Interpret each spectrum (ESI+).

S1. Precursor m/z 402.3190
{"mz": [123.1158, 135.1157, 149.1313, 175.1466, 257.2240, 275.2345, 277.2501, 285.2189, 293.2449, 303.2292, 307.2604, 321.2396, 325.2711, 335.2553, 339.2498, 353.2655, 371.2760, 385.2919], "intensity": [0.059, 0.066, 0.064, 0.061, 0.089, 0.200, 0.056, 0.090, 0.186, 0.543, 0.580, 1.000, 0.058, 0.102, 0.100, 0.635, 0.119, 0.061], "label": ["C9H15+", "C10H15+", "C11H17+", "C13H19+", "C19H29+ (C3H15NO5 lost)", "C19H31O+ (C3H13NO4 lost)", "C19H33O+ (C3H11NO4 lost)", "C20H29O+ (C2H15NO4 lost)", "C19H33O2+ (C3H11NO3 lost)", "C20H31O2+ (C2H13NO3 lost)", "C20H35O2+ (C2H9NO3 lost)", "C20H33O3+ (C2H11NO2 lost)", "C20H37O3+ (C2H7NO2 lost)", "C21H35O3+ (CH9NO2 lost)", "C20H35O4+ (C2H9NO lost)", "C21H37O4+ (CH7NO lost)", "C21H39O5+ (CH5N lost)", "C22H41O5+ (NH3 lost)"]}
Result: Likely formula C22H40O5 ([M+NH4]+, ion C22H44NO5+). Retention 10.4 min.

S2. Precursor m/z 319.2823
{"mz": [123.1156, 130.0852, 133.0848, 135.1155, 147.1154, 148.0208, 148.0274, 148.0338, 148.0409, 148.0475, 151.0951, 259.2036, 287.1991, 301.2143, 319.2816], "intensity": [0.026, 0.273, 0.521, 0.028, 0.030, 0.021, 0.026, 0.046, 0.031, 0.025, 1.000, 0.047, 0.030, 0.023, 0.059], "label": ["", "", "", "", "", "", "", "", "", "", "C6H15O4+ (C12H24 lost)", "", "", "", "C18H39O4+ (precursor)"]}
Result: Likely formula C18H38O4 ([M+H]+, ion C18H39O4+). Retention 10.5 min.
Structure candidates for C18H38O4 [M+H]+, most likely first: Triethylene Glycol Monododecyl Ether, CCCCCCCCCCCCOCCOCCOCCO 15% | not listed 85%

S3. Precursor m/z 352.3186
{"mz": [121.1001, 123.1157, 135.1156, 137.1312, 147.1154, 149.1311, 151.1468, 153.1259, 161.1309, 163.1467, 173.1309, 195.1724, 209.1515, 299.2707, 307.2968, 317.2809, 335.2913, 352.3177], "intensity": [0.065, 0.112, 0.070, 0.067, 0.032, 0.047, 0.036, 0.048, 0.047, 0.032, 0.033, 0.039, 0.031, 0.036, 0.069, 0.144, 1.000, 0.254], "label": ["C9H13+", "C9H15+", "C10H15+", "C10H17+", "", "C11H17+", "", "C10H17O+ (C12H25NO lost)", "C12H17+ (C10H25NO2 lost)", "", "", "", "", "", "C21H39O+ (CH3NO lost)", "C22H37O+ (H2O + NH3 lost)", "C22H39O2+ (NH3 lost)", "C22H42NO2+ (precursor)"]}
Result: Composition C22H42NO2+; not identified further. Retention 10.5 min.

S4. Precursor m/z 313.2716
{"mz": [121.1002, 123.1158, 135.1156, 137.1313, 149.1312, 151.1468, 155.1053, 161.1310, 165.1623, 175.1466, 189.1621, 193.1567, 205.1932, 235.2400, 245.2242, 253.2507, 263.2348, 313.2705], "intensity": [0.146, 1.000, 0.112, 0.294, 0.282, 0.417, 0.116, 0.080, 0.157, 0.096, 0.078, 0.063, 0.059, 0.141, 0.209, 0.059, 0.268, 0.362], "label": ["C9H13+ (C10H24O3 lost)", "C9H15+ (C10H22O3 lost)", "C10H15+ (C9H22O3 lost)", "C10H17+ (C9H20O3 lost)", "C11H17+ (C8H20O3 lost)", "C11H19+ (C8H18O3 lost)", "C9H15O2+ (C10H22O lost)", "C12H17+ (C7H20O3 lost)", "C12H21+ (C7H16O3 lost)", "", "", "", "", "C17H31+ (C2H6O3 lost)", "C18H29+ (CH8O3 lost)", "C17H33O+ (C2H4O2 lost)", "C18H31O+ (CH6O2 lost)", "C19H37O3+ (precursor)"]}
Result: Likely formula C19H36O3 ([M+H]+, ion C19H37O3+). Likely class: Fatty Acyls. Retention 10.5 min.

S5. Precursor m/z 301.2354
{"mz": [121.1002, 123.1158, 125.0951, 133.1002, 135.1157, 139.1106, 145.1000, 149.1312, 153.1260, 191.1777, 201.1620, 209.1882, 219.1721, 233.2243, 237.1830, 241.2141, 255.1936, 287.2192], "intensity": [0.231, 0.076, 0.052, 0.040, 0.319, 0.064, 0.043, 0.132, 0.051, 0.605, 0.143, 0.443, 0.065, 0.049, 0.133, 0.125, 0.056, 1.000], "label": ["C9H13+ (C8H20O4 lost)", "C9H15+ (C8H18O4 lost)", "C8H13O+ (C9H20O3 lost)", "C10H13+ (C7H20O4 lost)", "C10H15+ (C7H18O4 lost)", "C9H15O+ (C8H18O3 lost)", "C11H13+ (C6H20O4 lost)", "C11H17+ (C6H16O4 lost)", "C10H17O+ (C7H16O3 lost)", "C14H23+ (C3H10O4 lost)", "C15H21+ (C2H12O4 lost)", "C14H25O+ (C3H8O3 lost)", "C15H23O+ (C2H10O3 lost)", "", "C15H25O2+ (C2H8O2 lost)", "C15H29O2+ (C2H4O2 lost)", "C15H27O3+ (C2H6O lost)", "C16H31O4+ (CH2 lost)"]}
Result: Likely formula C17H32O4 ([M+H]+, ion C17H33O4+). Retention 10.6 min.

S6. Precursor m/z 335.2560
{"mz": [121.1003, 123.1156, 133.1000, 135.1158, 145.0997, 147.1159, 148.0361, 159.1154, 161.1310, 163.1103, 173.1306, 191.1413, 257.2243, 275.2344, 285.2194, 303.2293, 317.2451, 335.2542], "intensity": [0.052, 0.036, 0.049, 0.065, 0.042, 0.048, 0.053, 0.036, 0.032, 0.062, 0.033, 0.043, 0.048, 0.248, 0.048, 1.000, 0.040, 0.270], "label": ["C9H13+", "", "C10H13+", "C10H15+", "C11H13+ (C10H22O3 lost)", "C11H15+ (C10H20O3 lost)", "", "", "", "C11H15O+ (C10H20O2 lost)", "", "C13H19O+ (C8H16O2 lost)", "C19H29+ (C2H6O3 lost)", "C19H31O+ (C2H4O2 lost)", "C20H29O+ (CH6O2 lost)", "C20H31O2+ (CH4O lost)", "C21H33O2+ (H2O lost)", "C21H35O3+ (precursor)"]}
Result: Composition C21H35O3+; not identified further. Retention 10.6 min.

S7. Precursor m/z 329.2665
{"mz": [121.1003, 123.1159, 125.0948, 135.1157, 139.1105, 149.1313, 151.1467, 153.1257, 163.1467, 177.1622, 233.2242, 251.2346, 261.2189, 279.2296, 283.2606, 287.8865, 297.1826, 329.2660], "intensity": [0.335, 0.224, 0.167, 0.446, 0.140, 0.428, 0.113, 0.115, 0.211, 0.163, 0.816, 0.682, 0.288, 0.407, 0.208, 0.154, 0.107, 1.000], "label": ["C9H13+", "C9H15+", "C8H13O+", "C10H15+ (C9H22O4 lost)", "C9H15O+ (C10H22O3 lost)", "C11H17+ (C8H20O4 lost)", "C11H19+ (C8H18O4 lost)", "C10H17O+ (C9H20O3 lost)", "C12H19+ (C7H18O4 lost)", "C13H21+ (C6H16O4 lost)", "C17H29+ (C2H8O4 lost)", "C17H31O+ (C2H6O3 lost)", "C18H29O+ (CH8O3 lost)", "C18H31O2+ (CH6O2 lost)", "C18H35O2+ (CH2O2 lost)", "", "", "C19H37O4+ (precursor)"]}
Result: Likely formula C19H36O4 ([M+H]+, ion C19H37O4+). Retention 10.6 min.

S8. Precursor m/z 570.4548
{"mz": [130.0852, 133.0848, 177.1106, 221.1367, 239.1472, 283.1726, 327.1987, 371.2245, 553.4276, 570.4537], "intensity": [0.041, 0.584, 0.260, 0.043, 0.023, 0.059, 0.049, 1.000, 0.048, 0.242], "label": ["", "C6H13O3+", "C8H17O4+", "C10H21O5+", "", "C12H27O7+", "C14H31O8+", "C16H35O9+ (C13H29N lost)", "C29H61O9+ (NH3 lost)", "C29H64NO9+ (precursor)"]}
Result: Likely formula C29H60O9 ([M+NH4]+, ion C29H64NO9+). Retention 10.6 min.
Structure candidates for C29H60O9 [M+NH4]+, most likely first: CCCCCCCCCCCC(C)OCCOCCOCCOCCOCCOCCOCCOCCO 23% | CCCCCCCCCCCCCOCCOCCOCCOCCOCCOCCOCCOCCO 6% | CCCCCCC(CCCCCC)OCCOCCOCCOCCOCCOCCOCCOCCO (in silico) 3% | not listed 68%

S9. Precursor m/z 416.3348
{"mz": [121.1003, 123.1159, 135.1158, 175.1465, 271.2397, 289.2502, 291.2660, 299.2348, 307.2605, 317.2449, 321.2762, 331.2602, 335.2553, 339.2868, 349.2710, 353.2658, 367.2814, 385.2917], "intensity": [0.089, 0.147, 0.096, 0.081, 0.115, 0.289, 0.075, 0.107, 0.214, 0.695, 0.801, 0.084, 1.000, 0.084, 0.168, 0.188, 0.684, 0.078], "label": ["C9H13+", "C9H15+", "C10H15+", "C13H19+", "C20H31+ (C3H15NO5 lost)", "C20H33O+ (C3H13NO4 lost)", "C20H35O+ (C3H11NO4 lost)", "C21H31O+ (C2H15NO4 lost)", "C20H35O2+ (C3H11NO3 lost)", "C21H33O2+ (C2H13NO3 lost)", "C21H37O2+ (C2H9NO3 lost)", "C22H35O2+ (CH11NO3 lost)", "C21H35O3+ (C2H11NO2 lost)", "C21H39O3+ (C2H7NO2 lost)", "C22H37O3+ (CH9NO2 lost)", "C21H37O4+ (C2H9NO lost)", "C22H39O4+ (CH7NO lost)", "C22H41O5+ (CH5N lost)"]}
Result: Likely formula C23H42O5 ([M+NH4]+, ion C23H46NO5+). Retention 10.7 min.

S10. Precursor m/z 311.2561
{"mz": [121.1003, 123.1158, 135.1157, 137.1313, 141.1261, 149.0948, 149.1311, 153.1260, 163.1470, 167.1052, 183.1365, 233.2242, 243.2088, 251.2346, 261.2191, 270.2768, 279.2295, 311.2542], "intensity": [0.253, 0.130, 0.347, 0.072, 0.093, 0.080, 0.144, 0.662, 0.070, 0.073, 0.234, 0.224, 0.151, 0.202, 0.321, 0.620, 1.000, 0.219], "label": ["C9H13+ (C10H22O3 lost)", "C9H15+ (C10H20O3 lost)", "C10H15+ (C9H20O3 lost)", "C10H17+ (C9H18O3 lost)", "C9H17O+ (C10H18O2 lost)", "C10H13O+ (C9H22O2 lost)", "C11H17+ (C8H18O3 lost)", "C10H17O+ (C9H18O2 lost)", "C12H19+ (C7H16O3 lost)", "C10H15O2+ (C9H20O lost)", "C11H19O2+ (C8H16O lost)", "C17H29+ (C2H6O3 lost)", "C18H27+ (CH8O3 lost)", "C17H31O+ (C2H4O2 lost)", "C18H29O+ (CH6O2 lost)", "", "C18H31O2+ (CH4O lost)", "C19H35O3+ (precursor)"]}
Result: Lipid FA 18:2;O methyl ester (C19H34O3, [M+H]+); chains and positions are not fixed. Retention 10.7 min.

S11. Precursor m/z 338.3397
{"mz": [121.1003, 123.1158, 125.0949, 128.1059, 135.1157, 137.1312, 139.1107, 142.1213, 149.1312, 153.1261, 156.1369, 163.1467, 177.1622, 184.1678, 212.1994, 303.3021, 321.3126, 338.3389], "intensity": [0.095, 0.069, 0.050, 0.070, 0.143, 0.041, 0.054, 0.049, 0.129, 0.035, 0.034, 0.085, 0.055, 0.034, 0.038, 0.258, 0.366, 1.000], "label": ["C9H13+", "C9H15+", "", "C7H14NO+", "C10H15+", "C10H17+", "C9H15O+ (C13H29N lost)", "C8H16NO+ (C14H28 lost)", "C11H17+ (C11H27NO lost)", "C10H17O+ (C12H27N lost)", "C9H18NO+ (C13H26 lost)", "C12H19+ (C10H25NO lost)", "C13H21+ (C9H23NO lost)", "C11H22NO+ (C11H22 lost)", "C13H26NO+ (C9H18 lost)", "C22H39+ (H2O + NH3 lost)", "C22H41O+ (NH3 lost)", "C22H44NO+ (precursor)"]}
Result: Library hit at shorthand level: FA 22:1 amide | C22H43NO | [M+H]+. Retention 10.7 min.

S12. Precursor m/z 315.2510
{"mz": [121.1002, 123.1159, 125.0951, 133.1003, 135.1157, 139.1106, 149.1312, 151.1104, 153.1260, 163.1467, 205.1933, 215.1776, 223.2037, 233.1880, 251.1985, 255.2297, 269.2087, 301.2347], "intensity": [0.189, 0.116, 0.050, 0.081, 0.268, 0.068, 0.174, 0.047, 0.041, 0.059, 0.508, 0.120, 0.416, 0.076, 0.169, 0.143, 0.062, 1.000], "label": ["C9H13+ (C9H22O4 lost)", "C9H15+ (C9H20O4 lost)", "C8H13O+ (C10H22O3 lost)", "C10H13+ (C8H22O4 lost)", "C10H15+ (C8H20O4 lost)", "C9H15O+ (C9H20O3 lost)", "C11H17+ (C7H18O4 lost)", "C10H15O+ (C8H20O3 lost)", "C10H17O+ (C8H18O3 lost)", "C12H19+ (C6H16O4 lost)", "C15H25+ (C3H10O4 lost)", "C16H23+ (C2H12O4 lost)", "C15H27O+ (C3H8O3 lost)", "C16H25O+ (C2H10O3 lost)", "C16H27O2+ (C2H8O2 lost)", "C16H31O2+ (C2H4O2 lost)", "C16H29O3+ (C2H6O lost)", "C17H33O4+ (CH2 lost)"]}
Result: Likely formula C18H34O4 ([M+H]+, ion C18H35O4+). Retention 10.8 min.

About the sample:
Mass spectrometer: Orbitrap Fusion
Preparation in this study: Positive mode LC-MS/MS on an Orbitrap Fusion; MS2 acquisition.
Method: positive mode, MS2, Orbitrap Fusion
Study: DOM Interlab-LCMS 2021 - lab20
MassIVE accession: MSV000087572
